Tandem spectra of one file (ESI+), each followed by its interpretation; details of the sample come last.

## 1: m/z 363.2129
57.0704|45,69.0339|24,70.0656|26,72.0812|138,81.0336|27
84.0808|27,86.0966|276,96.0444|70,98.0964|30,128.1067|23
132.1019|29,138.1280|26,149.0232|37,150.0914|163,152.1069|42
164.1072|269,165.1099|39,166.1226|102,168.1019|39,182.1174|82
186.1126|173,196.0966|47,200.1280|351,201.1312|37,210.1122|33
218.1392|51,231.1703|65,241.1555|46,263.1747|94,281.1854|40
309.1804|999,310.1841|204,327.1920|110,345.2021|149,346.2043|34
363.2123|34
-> Likely formula C16H30N2O7 ([M+H]+, ion C16H31N2O7+). (p = 0.98). It comes off at 1.1 min.
Peak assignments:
- 57.0704 C4H9+
- 72.0812 C4H10N+
- 86.0966 C5H12N+
- 96.0444 C5H6NO+
- 150.0914 C9H12NO+
- 152.1069 C9H14NO+
- 164.1072 C10H14NO+
- 166.1226 C10H16NO+
- 182.1174 C10H16NO2+
- 186.1126 C9H16NO3+
- 196.0966 C10H14NO3+
- 200.1280 C10H18NO3+
- 218.1392 C10H20NO4+
- 231.1703 C11H23N2O3+
- 241.1555 C12H21N2O3+
- 263.1747 C15H23N2O2+
- 309.1804 C16H25N2O4+ loss of 3 H2O
- 327.1920 C16H27N2O5+ loss of 2 H2O
- 345.2021 C16H29N2O6+ loss of H2O
- 363.2123 precursor

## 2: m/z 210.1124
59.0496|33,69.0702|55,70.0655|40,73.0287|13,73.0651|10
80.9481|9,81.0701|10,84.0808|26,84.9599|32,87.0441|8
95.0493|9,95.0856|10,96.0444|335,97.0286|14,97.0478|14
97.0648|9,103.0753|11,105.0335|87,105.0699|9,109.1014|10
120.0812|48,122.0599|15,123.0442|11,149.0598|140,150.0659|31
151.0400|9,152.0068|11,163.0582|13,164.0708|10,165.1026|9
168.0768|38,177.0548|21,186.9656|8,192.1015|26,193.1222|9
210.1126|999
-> The ion is C11H16NO3+. (p = 0.99). It comes off at 1.5 min.
Peak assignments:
- 59.0496 C3H7O+
- 69.0702 C5H9+
- 70.0655 C4H8N+
- 84.0808 C5H10N+
- 96.0444 C5H6NO+
- 97.0286 C5H5O2+
- 105.0335 C7H5O+
- 120.0812 C8H10N+ loss of C3H6O3
- 122.0599 C7H8NO+ loss of C4H8O2
- 149.0598 C9H9O2+ loss of C2H7NO
- 192.1015 C11H14NO2+ loss of H2O
- 210.1126 precursor

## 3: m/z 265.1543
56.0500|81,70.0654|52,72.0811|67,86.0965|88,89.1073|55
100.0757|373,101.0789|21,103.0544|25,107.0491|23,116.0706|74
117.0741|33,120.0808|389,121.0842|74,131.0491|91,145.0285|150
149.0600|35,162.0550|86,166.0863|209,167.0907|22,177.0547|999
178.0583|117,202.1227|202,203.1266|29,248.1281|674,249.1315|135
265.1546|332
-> The ion is C14H21N2O3+. (p = 1.00). It comes off at 1.6 min.
Peak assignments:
- 56.0500 C3H6N+
- 70.0654 C4H8N+
- 72.0811 C4H10N+
- 86.0965 C5H12N+
- 89.1073 C4H13N2+
- 100.0757 C5H10NO+
- 116.0706 C5H10NO2+
- 120.0808 C8H10N+
- 131.0491 C9H7O+
- 145.0285 C9H5O2+
- 162.0550 C9H8NO2+
- 166.0863 C9H12NO2+ loss of C5H9NO
- 177.0547 C10H9O3+ loss of C4H12N2
- 202.1227 C13H16NO+ loss of CH5NO2
- 248.1281 C14H18NO3+ loss of NH3
- 265.1546 precursor

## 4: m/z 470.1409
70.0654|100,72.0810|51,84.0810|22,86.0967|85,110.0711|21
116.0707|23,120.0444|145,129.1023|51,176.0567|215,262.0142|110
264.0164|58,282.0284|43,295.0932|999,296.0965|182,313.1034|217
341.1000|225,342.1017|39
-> Likely formula C20H19N7O7 ([M+H]+, ion C20H20N7O7+). Likely class: Carboxylic acids and derivatives. (p = 0.97). It comes off at 1.6 min.
Structure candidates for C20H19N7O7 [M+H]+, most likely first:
- N=c1nc(O)c2nc(CN(C=O)c3ccc(C(=O)NC(CCC(=O)O)C(=O)O)cc3)cnc2[nH]1: 0.45
- not listed: 0.55
Peak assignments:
- 70.0654 C4H8N+
- 72.0810 C4H10N+
- 86.0967 C5H12N+
- 120.0444 C7H6NO+
- 129.1023 C6H13N2O+
- 176.0567 C7H6N5O+
- 341.1000 C15H13N6O4+

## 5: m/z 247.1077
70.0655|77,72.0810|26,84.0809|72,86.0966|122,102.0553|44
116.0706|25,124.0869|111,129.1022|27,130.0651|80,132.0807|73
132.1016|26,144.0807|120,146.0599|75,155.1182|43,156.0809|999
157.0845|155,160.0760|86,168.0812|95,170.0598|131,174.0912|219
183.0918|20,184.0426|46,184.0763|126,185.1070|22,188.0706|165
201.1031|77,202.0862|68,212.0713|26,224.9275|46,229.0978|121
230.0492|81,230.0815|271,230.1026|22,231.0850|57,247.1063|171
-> Likely formula C13H14N2O3 ([M+H]+, ion C13H15N2O3+). (p = 0.94). It comes off at 1.5 min.
Structure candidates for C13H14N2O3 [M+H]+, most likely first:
- O=C(O)C1Cc2c([nH]c3ccccc23)C(CO)N1: 0.43
- 2-amino-5-(1H-indol-3-yl)-4-oxopentanoic acid, NC(CC(=O)Cc1c[nH]c2ccccc12)C(=O)O: 0.04
- not listed: 0.53
Peak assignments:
- 70.0655 C4H8N+
- 84.0809 C5H10N+
- 102.0553 C4H8NO2+
- 130.0651 C9H8N+
- 132.0807 C9H10N+
- 144.0807 C10H10N+
- 146.0599 C9H8NO+
- 156.0809 C11H10N+ loss of C2H5NO3
- 160.0760 C10H10NO+ loss of C3H5NO2
- 168.0812 C12H10N+ loss of CH5NO3
- 170.0598 C11H8NO+ loss of C2H7NO2
- 174.0912 C11H12NO+ loss of C2H3NO2
- 184.0763 C12H10NO+ loss of CH5NO2
- 188.0706 C11H10NO2+ loss of C2H5NO
- 201.1031 C12H13N2O+ loss of CH2O2
- 202.0862 C12H12NO2+ loss of CH3NO
- 229.0978 C13H13N2O2+ loss of H2O
- 230.0815 C13H12NO3+ loss of NH3
- 247.1063 precursor

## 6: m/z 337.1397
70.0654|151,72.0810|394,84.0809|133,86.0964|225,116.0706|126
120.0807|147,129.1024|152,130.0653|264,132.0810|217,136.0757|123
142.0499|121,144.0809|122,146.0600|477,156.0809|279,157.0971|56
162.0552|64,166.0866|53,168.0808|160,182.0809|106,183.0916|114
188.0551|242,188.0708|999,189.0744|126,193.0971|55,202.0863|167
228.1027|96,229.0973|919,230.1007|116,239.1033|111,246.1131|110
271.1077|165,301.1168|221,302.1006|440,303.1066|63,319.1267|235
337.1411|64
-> Likely formula C16H20N2O6 ([M+H]+, ion C16H21N2O6+). (p = 0.93). It comes off at 1.2 min.
Peak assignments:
- 70.0654 C4H8N+
- 72.0810 C4H10N+
- 84.0809 C5H10N+
- 86.0964 C5H12N+
- 116.0706 C5H10NO2+
- 120.0807 C8H10N+
- 129.1024 C6H13N2O+
- 130.0653 C9H8N+
- 132.0810 C9H10N+
- 136.0757 C8H10NO+
- 142.0499 C6H8NO3+
- 144.0809 C10H10N+
- 146.0600 C9H8NO+
- 156.0809 C11H10N+
- 157.0971 C7H13N2O2+
- 162.0552 C9H8NO2+
- 166.0866 C9H12NO2+
- 168.0808 C12H10N+
- 182.0809 C9H12NO3+
- 183.0916 C12H11N2+
- 188.0551 C7H10NO5+
- 188.0708 C11H10NO2+
- 193.0971 C10H13N2O2+
- 202.0863 C12H12NO2+
- 228.1027 C14H14NO2+
- 229.0973 C13H13N2O2+
- 239.1033 C11H15N2O4+ loss of C5H6O2
- 246.1131 C14H16NO3+ loss of C2H5NO3
- 271.1077 C15H15N2O3+ loss of CH6O3
- 301.1168 C16H17N2O4+ loss of 2 H2O
- 302.1006 C16H16NO5+ loss of H2O + NH3
- 319.1267 C16H19N2O5+ loss of H2O
- 337.1411 precursor

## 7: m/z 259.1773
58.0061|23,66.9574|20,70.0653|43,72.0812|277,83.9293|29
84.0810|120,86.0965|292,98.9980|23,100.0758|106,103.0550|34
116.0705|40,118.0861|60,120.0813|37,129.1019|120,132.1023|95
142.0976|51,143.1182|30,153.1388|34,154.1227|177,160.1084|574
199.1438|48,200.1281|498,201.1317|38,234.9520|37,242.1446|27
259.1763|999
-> Likely formula C11H22N4O3 ([M+H]+, ion C11H23N4O3+). (p = 0.98). It comes off at 1.1 min.
Structure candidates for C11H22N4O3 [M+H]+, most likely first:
- CC(C)C(NC(=O)CCCCNC(=N)N)C(=O)O (in silico): 0.19
- not listed: 0.81
Peak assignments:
- 70.0653 C4H8N+
- 72.0812 C4H10N+
- 84.0810 C5H10N+
- 86.0965 C5H12N+
- 100.0758 C5H10NO+
- 103.0550 C8H7+
- 116.0705 C5H10NO2+
- 118.0861 C5H12NO2+
- 120.0813 C8H10N+
- 129.1019 C6H13N2O+
- 132.1023 C6H14NO2+
- 142.0976 C6H12N3O+
- 143.1182 C7H15N2O+
- 153.1388 C9H17N2+
- 154.1227 C9H16NO+
- 160.1084 C6H14N3O2+ loss of C5H9NO
- 199.1438 C10H19N2O2+ loss of CH4N2O
- 200.1281 C10H18NO3+ loss of CH5N3
- 259.1763 precursor

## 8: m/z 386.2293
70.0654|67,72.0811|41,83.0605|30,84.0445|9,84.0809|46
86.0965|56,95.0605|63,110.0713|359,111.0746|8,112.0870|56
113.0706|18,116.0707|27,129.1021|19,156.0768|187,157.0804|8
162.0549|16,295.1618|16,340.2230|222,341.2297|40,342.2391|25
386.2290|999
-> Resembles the [M+H]+ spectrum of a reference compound (CCCCCC(C)NC(Cc1cnc[nH]1)C(=O)O, m/z 254.1863); the precursor differs by +C5H8O4. (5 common, 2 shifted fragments) Ion C18H32N3O6+, neutral C18H31N3O6. The link is tentative. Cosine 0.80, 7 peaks. It comes off at 1.6 min.
Peak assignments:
- 83.0605 C4H7N2+
- 95.0605 C5H7N2+
- 110.0713 C5H8N3+
- 112.0870 C5H10N3+
- 156.0768 C6H10N3O2+
- 340.2230 C17H30N3O4+ loss of CH2O2
- 342.2391 C17H32N3O4+ loss of CO2
- 386.2290 precursor

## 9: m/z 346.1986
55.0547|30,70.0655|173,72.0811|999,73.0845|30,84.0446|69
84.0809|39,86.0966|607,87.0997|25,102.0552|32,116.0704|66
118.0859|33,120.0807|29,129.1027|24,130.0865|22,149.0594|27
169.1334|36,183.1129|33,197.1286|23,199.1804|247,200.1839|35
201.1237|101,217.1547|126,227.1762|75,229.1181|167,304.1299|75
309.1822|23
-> Likely formula C15H27N3O6 ([M+H]+, ion C15H28N3O6+). (p = 0.97). It comes off at 1.4 min.
Peak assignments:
- 70.0655 C4H8N+
- 72.0811 C4H10N+
- 84.0446 C4H6NO+
- 86.0966 C5H12N+
- 116.0704 C5H10NO2+
- 199.1804 C11H23N2O+
- 201.1237 C9H17N2O3+
- 217.1547 C10H21N2O3+
- 227.1762 C12H23N2O2+
- 229.1181 C10H17N2O4+

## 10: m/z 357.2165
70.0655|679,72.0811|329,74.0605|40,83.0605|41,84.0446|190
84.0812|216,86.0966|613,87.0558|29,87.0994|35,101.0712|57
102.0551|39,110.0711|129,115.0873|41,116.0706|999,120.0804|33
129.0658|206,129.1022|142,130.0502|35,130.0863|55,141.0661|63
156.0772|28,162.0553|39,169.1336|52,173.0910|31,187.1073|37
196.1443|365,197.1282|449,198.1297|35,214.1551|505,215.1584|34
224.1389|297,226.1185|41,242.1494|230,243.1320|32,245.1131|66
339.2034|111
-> Likely formula C16H28N4O5 ([M+H]+, ion C16H29N4O5+). (p = 1.00). It comes off at 1.5 min.
Structure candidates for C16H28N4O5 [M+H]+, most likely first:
- Gln-Ile-Pro, CCC(C)C(NC(=O)C(N)CCC(N)=O)C(=O)N1CCCC1C(=O)O: 0.15
- Gln-Leu-Pro, CC(C)CC(NC(=O)C(N)CCC(N)=O)C(=O)N1CCCC1C(=O)O: 0.08
- not listed: 0.77
Peak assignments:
- 70.0655 C4H8N+
- 72.0811 C4H10N+
- 74.0605 C3H8NO+
- 83.0605 C4H7N2+
- 84.0446 C4H6NO+
- 84.0812 C5H10N+
- 86.0966 C5H12N+
- 101.0712 C4H9N2O+
- 110.0711 C5H8N3+
- 115.0873 C5H11N2O+
- 116.0706 C5H10NO2+
- 129.0658 C5H9N2O2+
- 129.1022 C6H13N2O+
- 130.0863 C6H12NO2+
- 141.0661 C6H9N2O2+
- 169.1336 C9H17N2O+
- 196.1443 C10H18N3O+
- 197.1282 C10H17N2O2+
- 214.1551 C10H20N3O2+
- 224.1389 C11H18N3O2+
- 226.1185 C10H16N3O3+
- 242.1494 C11H20N3O3+
- 245.1131 C10H17N2O5+
- 339.2034 C16H27N4O4+ loss of H2O

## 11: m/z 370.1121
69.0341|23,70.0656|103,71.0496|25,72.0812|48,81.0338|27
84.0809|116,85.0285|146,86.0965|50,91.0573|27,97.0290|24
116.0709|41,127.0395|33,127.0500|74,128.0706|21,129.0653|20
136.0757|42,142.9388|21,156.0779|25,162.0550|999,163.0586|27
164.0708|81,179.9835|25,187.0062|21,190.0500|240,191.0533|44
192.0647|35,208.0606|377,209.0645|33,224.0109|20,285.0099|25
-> Likely formula C16H19NO9 ([M+H]+, ion C16H20NO9+). (p = 0.97). It comes off at 1.3 min.
Structure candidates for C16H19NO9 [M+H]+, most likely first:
- 7-hydroxy-2-oxindole-3-acetic acid beta-glucoside, O=C(O)CC1C(=O)Nc2c(OC3OC(CO)C(O)C(O)C3O)cccc21: 0.21
- not listed: 0.79
Peak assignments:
- 70.0656 C4H8N+
- 72.0812 C4H10N+
- 84.0809 C5H10N+
- 85.0285 C4H5O2+
- 86.0965 C5H12N+
- 116.0709 C5H10NO2+
- 136.0757 C8H10NO+
- 162.0550 C9H8NO2+
- 164.0708 C9H10NO2+
- 190.0500 C10H8NO3+
- 208.0606 C10H10NO4+

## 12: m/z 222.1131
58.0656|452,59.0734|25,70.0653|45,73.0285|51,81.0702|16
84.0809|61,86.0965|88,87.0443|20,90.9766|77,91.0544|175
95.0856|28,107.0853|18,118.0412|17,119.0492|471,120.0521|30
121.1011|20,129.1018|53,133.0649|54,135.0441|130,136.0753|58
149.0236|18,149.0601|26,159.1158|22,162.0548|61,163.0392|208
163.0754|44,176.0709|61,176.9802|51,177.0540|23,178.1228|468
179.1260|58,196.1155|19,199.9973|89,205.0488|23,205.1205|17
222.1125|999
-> The ion is C12H16NO3+. (p = 1.00). It comes off at 1.5 min.
Structure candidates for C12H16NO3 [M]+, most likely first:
- C[N+](C)(C)CC(=O)c1ccc(C(=O)O)cc1 (in silico): 0.09
- C[N+](C)(C)C(C(=O)O)C(=O)c1ccccc1 (in silico): 0.07
- not listed: 0.84
Peak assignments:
- 58.0656 C3H8N+
- 70.0653 C4H8N+
- 73.0285 C3H5O2+
- 84.0809 C5H10N+
- 86.0965 C5H12N+
- 87.0443 C4H7O2+
- 91.0544 C7H7+
- 95.0856 C7H11+
- 119.0492 C8H7O+
- 121.1011 C9H13+
- 133.0649 C9H9O+ loss of C3H7NO2
- 135.0441 C8H7O2+ loss of C4H9NO
- 136.0753 C8H10NO+ loss of C4H6O2
- 149.0601 C9H9O2+ loss of C3H7NO
- 162.0548 C9H8NO2+ loss of C3H8O
- 163.0392 C9H7O3+ loss of C3H9N
- 163.0754 C10H11O2+ loss of C2H5NO
- 176.0709 C10H10NO2+ loss of C2H6O
- 177.0540 C10H9O3+ loss of C2H7N
- 178.1228 C11H16NO+ loss of CO2
- 222.1125 precursor

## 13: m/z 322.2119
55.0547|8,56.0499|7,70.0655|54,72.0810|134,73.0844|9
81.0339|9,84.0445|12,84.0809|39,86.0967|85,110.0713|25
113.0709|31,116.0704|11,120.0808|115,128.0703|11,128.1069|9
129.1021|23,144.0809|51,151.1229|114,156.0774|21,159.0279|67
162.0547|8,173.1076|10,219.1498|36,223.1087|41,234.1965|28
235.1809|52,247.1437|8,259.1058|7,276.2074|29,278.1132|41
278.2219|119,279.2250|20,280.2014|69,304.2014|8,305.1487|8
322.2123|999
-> Likely formula C17H27N3O3 ([M+H]+, ion C17H28N3O3+). (p = 0.76). It comes off at 1.5 min.
Peak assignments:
- 55.0547 C4H7+
- 56.0499 C3H6N+
- 70.0655 C4H8N+
- 72.0810 C4H10N+
- 81.0339 C5H5O+
- 84.0445 C4H6NO+
- 84.0809 C5H10N+
- 86.0967 C5H12N+
- 110.0713 C5H8N3+
- 113.0709 C5H9N2O+
- 116.0704 C5H10NO2+
- 120.0808 C8H10N+
- 128.0703 C6H10NO2+
- 128.1069 C7H14NO+
- 129.1021 C6H13N2O+
- 144.0809 C10H10N+
- 151.1229 C9H15N2+
- 156.0774 C6H10N3O2+
- 162.0547 C9H8NO2+
- 173.1076 C11H13N2+
- 219.1498 C13H19N2O+
- 223.1087 C11H15N2O3+ loss of C6H13N
- 234.1965 C14H24N3+ loss of C3H4O3
- 235.1809 C14H23N2O+ loss of C3H5NO2
- 247.1437 C14H19N2O2+ loss of C3H9NO
- 276.2074 C16H26N3O+ loss of CH2O2
- 278.2219 C16H28N3O+ loss of CO2
- 280.2014 C15H26N3O2+ loss of C2H2O
- 304.2014 C17H26N3O2+ loss of H2O
- 322.2123 precursor

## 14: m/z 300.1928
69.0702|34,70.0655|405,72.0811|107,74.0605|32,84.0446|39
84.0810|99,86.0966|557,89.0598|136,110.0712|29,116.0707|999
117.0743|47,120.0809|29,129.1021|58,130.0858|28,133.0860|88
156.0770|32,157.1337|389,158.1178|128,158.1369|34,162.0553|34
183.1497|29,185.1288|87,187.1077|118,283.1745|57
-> Likely formula C14H25N3O4 ([M+H]+, ion C14H26N3O4+). (p = 0.97). It comes off at 1.7 min.
Structure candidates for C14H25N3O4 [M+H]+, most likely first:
- Ala-Ile-Pro, CCC(C)C(NC(=O)C(C)N)C(=O)N1CCCC1C(=O)O: 0.50
- Ala-Leu-Pro, CC(C)CC(NC(=O)C(C)N)C(=O)N1CCCC1C(=O)O: 0.04
- Leu-Ala-Pro, CC(C)CC(N)C(=O)NC(C)C(=O)N1CCCC1C(=O)O: 0.03
- not listed: 0.43
Peak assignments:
- 70.0655 C4H8N+
- 72.0811 C4H10N+
- 84.0810 C5H10N+
- 86.0966 C5H12N+
- 116.0707 C5H10NO2+
- 129.1021 C6H13N2O+
- 157.1337 C8H17N2O+
- 158.1178 C8H16NO2+
- 185.1288 C9H17N2O2+
- 187.1077 C8H15N2O3+

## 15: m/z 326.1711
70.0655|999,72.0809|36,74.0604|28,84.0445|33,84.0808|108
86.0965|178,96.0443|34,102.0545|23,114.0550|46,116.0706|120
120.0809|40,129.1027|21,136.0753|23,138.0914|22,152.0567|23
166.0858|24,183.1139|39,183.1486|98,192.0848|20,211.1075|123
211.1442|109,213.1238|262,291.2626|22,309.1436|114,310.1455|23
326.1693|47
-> Likely formula C15H23N3O5 ([M+H]+, ion C15H24N3O5+). (p = 0.97). It comes off at 1.3 min.
Peak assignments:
- 70.0655 C4H8N+
- 84.0808 C5H10N+
- 86.0965 C5H12N+
- 114.0550 C5H8NO2+
- 116.0706 C5H10NO2+
- 183.1486 C10H19N2O+
- 211.1075 C10H15N2O3+
- 211.1442 C11H19N2O2+
- 213.1238 C10H17N2O3+
- 309.1436 C15H21N2O5+ loss of NH3
- 326.1693 precursor

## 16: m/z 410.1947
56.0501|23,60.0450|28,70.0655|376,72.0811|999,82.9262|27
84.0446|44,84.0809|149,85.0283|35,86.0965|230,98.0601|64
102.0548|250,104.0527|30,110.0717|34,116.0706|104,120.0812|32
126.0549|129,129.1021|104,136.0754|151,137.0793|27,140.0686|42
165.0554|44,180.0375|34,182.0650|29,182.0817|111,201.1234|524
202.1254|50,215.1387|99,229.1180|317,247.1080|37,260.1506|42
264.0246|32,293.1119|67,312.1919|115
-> Likely formula C19H27N3O7 ([M+H]+, ion C19H28N3O7+). (p = 0.96). It comes off at 1.4 min.
Structure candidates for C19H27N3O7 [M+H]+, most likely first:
- Val-Glu-Tyr, CC(C)C(N)C(=O)NC(CCC(=O)O)C(=O)NC(Cc1ccc(O)cc1)C(=O)O: 0.48
- Glu-Val-Tyr, CC(C)C(NC(=O)C(N)CCC(=O)O)C(=O)NC(Cc1ccc(O)cc1)C(=O)O: 0.08
- not listed: 0.44
Peak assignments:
- 70.0655 C4H8N+
- 72.0811 C4H10N+
- 84.0446 C4H6NO+
- 84.0809 C5H10N+
- 86.0965 C5H12N+
- 98.0601 C5H8NO+
- 102.0548 C4H8NO2+
- 116.0706 C5H10NO2+
- 126.0549 C6H8NO2+
- 129.1021 C6H13N2O+
- 136.0754 C8H10NO+
- 165.0554 C9H9O3+
- 182.0817 C9H12NO3+
- 201.1234 C9H17N2O3+
- 215.1387 C10H19N2O3+
- 229.1180 C10H17N2O4+
- 260.1506 C12H22NO5+
- 293.1119 C14H17N2O5+
- 312.1919 C15H26N3O4+ loss of C4H2O3

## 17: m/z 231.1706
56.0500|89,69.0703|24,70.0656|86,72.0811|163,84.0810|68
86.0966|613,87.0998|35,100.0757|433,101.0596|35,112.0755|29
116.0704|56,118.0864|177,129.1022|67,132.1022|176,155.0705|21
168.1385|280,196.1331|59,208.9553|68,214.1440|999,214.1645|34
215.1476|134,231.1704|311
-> Likely formula C11H22N2O3 ([M+H]+, ion C11H23N2O3+). (p = 0.99). It comes off at 1.5 min.
Structure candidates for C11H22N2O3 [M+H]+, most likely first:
- 2-(5-aminopentanoylamino)-4-methylpentanoic acid, CC(C)CC(NC(=O)CCCCN)C(=O)O: 0.36
- not listed: 0.64
Peak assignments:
- 56.0500 C3H6N+
- 70.0656 C4H8N+
- 72.0811 C4H10N+
- 84.0810 C5H10N+
- 86.0966 C5H12N+
- 100.0757 C5H10NO+
- 116.0704 C5H10NO2+
- 118.0864 C5H12NO2+
- 129.1022 C6H13N2O+
- 132.1022 C6H14NO2+ loss of C5H9NO
- 168.1385 C10H18NO+ loss of CH5NO2
- 196.1331 C11H18NO2+ loss of H2O + NH3
- 214.1440 C11H20NO3+ loss of NH3
- 231.1704 precursor

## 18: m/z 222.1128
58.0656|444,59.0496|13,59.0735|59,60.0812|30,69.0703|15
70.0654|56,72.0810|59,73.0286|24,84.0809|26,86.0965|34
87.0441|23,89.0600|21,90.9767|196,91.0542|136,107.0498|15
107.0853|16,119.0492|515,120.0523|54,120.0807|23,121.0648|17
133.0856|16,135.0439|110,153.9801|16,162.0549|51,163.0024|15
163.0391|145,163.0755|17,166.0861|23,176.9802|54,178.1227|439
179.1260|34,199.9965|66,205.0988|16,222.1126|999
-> The ion is C12H16NO3+. (p = 1.00). It comes off at 1.1 min.
Structure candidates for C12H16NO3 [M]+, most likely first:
- C[N+](C)(C)CC(=O)c1ccc(C(=O)O)cc1 (in silico): 0.09
- C[N+](C)(C)C(C(=O)O)C(=O)c1ccccc1 (in silico): 0.07
- not listed: 0.84
Peak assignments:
- 58.0656 C3H8N+
- 60.0812 C3H10N+
- 70.0654 C4H8N+
- 72.0810 C4H10N+
- 73.0286 C3H5O2+
- 84.0809 C5H10N+
- 86.0965 C5H12N+
- 87.0441 C4H7O2+
- 91.0542 C7H7+
- 119.0492 C8H7O+
- 120.0807 C8H10N+
- 135.0439 C8H7O2+ loss of C4H9NO
- 162.0549 C9H8NO2+ loss of C3H8O
- 163.0391 C9H7O3+ loss of C3H9N
- 166.0861 C9H12NO2+ loss of C3H4O
- 178.1227 C11H16NO+ loss of CO2
- 222.1126 precursor

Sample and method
Source: Mus musculus
MS platform: Q Exactive
Preparation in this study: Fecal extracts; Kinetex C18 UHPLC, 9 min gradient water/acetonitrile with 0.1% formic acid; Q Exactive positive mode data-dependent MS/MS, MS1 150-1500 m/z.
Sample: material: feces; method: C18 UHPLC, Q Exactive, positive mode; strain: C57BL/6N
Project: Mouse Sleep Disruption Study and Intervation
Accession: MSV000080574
